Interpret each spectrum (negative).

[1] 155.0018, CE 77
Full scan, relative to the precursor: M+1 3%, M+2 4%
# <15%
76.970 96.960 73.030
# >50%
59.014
Best formula C3H8O5S as [M-H]-; not identified further. Retention time: 34 s.
Peak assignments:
  76.970 CHO2S-
  59.014 C2H3O2-

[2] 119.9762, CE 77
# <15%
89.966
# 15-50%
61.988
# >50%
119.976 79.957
Composition C2H2NO3S-; not identified further. (p = 0.99). Retention time: 36 s.

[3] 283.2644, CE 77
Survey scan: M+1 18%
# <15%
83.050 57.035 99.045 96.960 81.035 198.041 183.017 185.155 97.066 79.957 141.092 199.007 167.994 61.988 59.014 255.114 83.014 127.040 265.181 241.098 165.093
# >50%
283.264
Composition C18H35O2-; not identified further. (p = 0.95). Retention time: 42 s.
Peak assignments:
  283.264 precursor
  185.155 C11H21O2-
  141.092 C8H13O2-
  99.045 C5H7O2-
  97.066 C6H9O-
  83.050 C5H7O-
  81.035 C5H5O-
  59.014 C2H3O2-
  57.035 C3H5O-

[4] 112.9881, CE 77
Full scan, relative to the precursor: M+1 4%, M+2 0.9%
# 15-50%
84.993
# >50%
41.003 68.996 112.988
Likely formula C4H2O4 ([M-H]-, ion C4HO4-). (p = 0.99). Retention time: 45 s.
Chance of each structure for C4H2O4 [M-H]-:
  1,4-dioxine-2,3-dione, O=c1occoc1=O (0.12)
  O=C1C=C(O)OC1=O (in silico) (0.09)
  4-hydroxyfuran-2,3-dione, O=C1OC=C(O)C1=O (0.09)
  not listed (0.70)
Peak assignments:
  112.988 precursor
  84.993 C3HO3-
  41.003 C2HO-

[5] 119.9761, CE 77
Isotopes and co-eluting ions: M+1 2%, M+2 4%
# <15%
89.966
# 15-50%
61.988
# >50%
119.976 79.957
Composition C2H2NO3S-; not identified further. (p = 0.99). Retention time: 47 s.

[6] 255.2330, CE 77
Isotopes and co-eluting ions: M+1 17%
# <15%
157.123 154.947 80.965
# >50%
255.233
Composition C16H31O2-; not identified further. Class: Fatty Acyls. (p = 0.97). Retention time: 48 s.
Peak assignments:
  255.233 precursor
  157.123 C9H17O2-

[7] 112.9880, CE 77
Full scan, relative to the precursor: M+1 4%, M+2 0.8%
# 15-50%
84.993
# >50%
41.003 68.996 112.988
Likely formula C4H2O4 ([M-H]-, ion C4HO4-). (p = 0.99). Retention time: 50 s.
Chance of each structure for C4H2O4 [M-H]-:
  1,4-dioxine-2,3-dione, O=c1occoc1=O (0.12)
  O=C1C=C(O)OC1=O (in silico) (0.09)
  4-hydroxyfuran-2,3-dione, O=C1OC=C(O)C1=O (0.09)
  not listed (0.70)
Peak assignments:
  112.988 precursor
  84.993 C3HO3-
  41.003 C2HO-

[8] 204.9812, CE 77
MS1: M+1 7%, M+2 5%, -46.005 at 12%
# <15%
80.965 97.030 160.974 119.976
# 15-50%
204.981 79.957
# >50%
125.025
Best ion formula, uncertain: C6H5O6S-. (p = 0.80). Retention time: 51 s.
Peak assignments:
  204.981 precursor
  125.025 C6H5O3-
  97.030 C5H5O2-
  80.965 HO3S-

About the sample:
Source: Mus musculus
Acquired on: Thermo orbitrap exploris 240
Sample: treatment: unlabeled BCAA; genotype: control (empty vector); material: differentiated brown adipocytes; chromatography: HILIC; ACQUITY UPLC BEH Amide (100 × 2.1mm, 1.7um)
Project: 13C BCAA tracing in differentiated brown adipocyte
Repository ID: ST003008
